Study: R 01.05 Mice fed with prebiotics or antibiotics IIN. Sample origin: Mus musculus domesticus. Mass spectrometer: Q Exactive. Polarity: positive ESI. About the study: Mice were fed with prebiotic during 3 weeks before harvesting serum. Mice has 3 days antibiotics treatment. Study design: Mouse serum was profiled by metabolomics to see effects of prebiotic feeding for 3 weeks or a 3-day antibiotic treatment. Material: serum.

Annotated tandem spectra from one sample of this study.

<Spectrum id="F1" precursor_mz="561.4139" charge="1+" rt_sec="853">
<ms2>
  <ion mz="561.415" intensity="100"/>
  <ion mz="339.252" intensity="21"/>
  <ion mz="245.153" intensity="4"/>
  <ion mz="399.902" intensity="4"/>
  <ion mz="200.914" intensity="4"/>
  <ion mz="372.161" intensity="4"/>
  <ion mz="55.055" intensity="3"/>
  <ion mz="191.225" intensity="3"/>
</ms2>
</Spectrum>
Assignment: Unknown.

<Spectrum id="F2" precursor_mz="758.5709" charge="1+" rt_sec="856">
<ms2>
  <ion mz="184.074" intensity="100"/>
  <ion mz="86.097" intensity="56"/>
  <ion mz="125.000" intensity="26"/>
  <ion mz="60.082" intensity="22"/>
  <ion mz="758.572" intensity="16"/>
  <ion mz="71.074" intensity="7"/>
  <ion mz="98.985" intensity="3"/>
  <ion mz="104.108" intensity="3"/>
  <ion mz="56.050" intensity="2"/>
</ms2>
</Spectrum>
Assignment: Fragments are those of a phosphatidylcholine. Mass fits PC 34:2, C42H80NO8P, as [M+H]+. Sum composition; the individual chains are not resolved.
Peak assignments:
  60.082 = C3H10N+
  86.097 = C5H12N+
  125.000 = C2H6O4P+
  184.074 = C5H15NO4P+
  758.572 = precursor

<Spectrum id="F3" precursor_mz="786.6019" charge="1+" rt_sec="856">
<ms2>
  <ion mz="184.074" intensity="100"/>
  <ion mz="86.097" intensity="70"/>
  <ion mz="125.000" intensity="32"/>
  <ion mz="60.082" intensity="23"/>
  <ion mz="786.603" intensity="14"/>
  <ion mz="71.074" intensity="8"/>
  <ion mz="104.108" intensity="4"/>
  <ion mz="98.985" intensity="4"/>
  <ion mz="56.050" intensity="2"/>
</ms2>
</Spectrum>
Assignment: PC 36:2, C44H84NO8P, [M+H]+; phosphatidylcholine by its class-specific fragments. Only the total of carbons and double bonds is known.
Peak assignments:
  60.082 = C3H10N+
  86.097 = C5H12N+
  125.000 = C2H6O4P+
  184.074 = C5H15NO4P+
  786.603 = precursor

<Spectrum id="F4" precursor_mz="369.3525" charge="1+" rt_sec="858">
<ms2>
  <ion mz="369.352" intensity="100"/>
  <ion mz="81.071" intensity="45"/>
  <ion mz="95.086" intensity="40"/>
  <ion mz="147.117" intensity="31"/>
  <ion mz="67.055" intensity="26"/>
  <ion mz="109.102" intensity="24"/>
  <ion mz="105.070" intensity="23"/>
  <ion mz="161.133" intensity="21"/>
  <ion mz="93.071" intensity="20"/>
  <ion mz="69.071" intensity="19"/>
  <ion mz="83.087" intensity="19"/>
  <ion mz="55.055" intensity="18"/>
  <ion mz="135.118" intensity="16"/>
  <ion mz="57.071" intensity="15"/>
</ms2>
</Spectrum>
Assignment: The ion is C27H45+. Likely class: Steroids and steroid derivatives.
Peak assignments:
  55.055 = C4H7+
  57.071 = C4H9+
  67.055 = C5H7+
  69.071 = C5H9+
  81.071 = C6H9+
  83.087 = C6H11+
  93.071 = C7H9+
  95.086 = C7H11+
  105.070 = C8H9+
  109.102 = C8H13+
  135.118 = C10H15+
  147.117 = C11H15+
  161.133 = C12H17+
  369.352 = precursor

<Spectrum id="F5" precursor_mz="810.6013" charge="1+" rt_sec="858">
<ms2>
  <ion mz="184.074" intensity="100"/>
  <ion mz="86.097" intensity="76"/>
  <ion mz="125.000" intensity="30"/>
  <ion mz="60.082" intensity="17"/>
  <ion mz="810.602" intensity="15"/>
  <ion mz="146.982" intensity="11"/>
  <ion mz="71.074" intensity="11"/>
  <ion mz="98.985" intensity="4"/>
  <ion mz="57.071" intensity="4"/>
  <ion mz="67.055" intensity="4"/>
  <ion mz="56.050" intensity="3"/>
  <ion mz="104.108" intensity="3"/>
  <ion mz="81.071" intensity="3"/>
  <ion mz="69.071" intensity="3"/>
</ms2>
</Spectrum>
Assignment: Likely formula C46H84NO8P ([M+H]+, ion C46H85NO8P+). Likely class: Glycerophospholipids.
Peak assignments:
  60.082 = C3H10N+
  86.097 = C5H12N+
  125.000 = C2H6O4P+
  184.074 = C5H15NO4P+
  810.602 = precursor
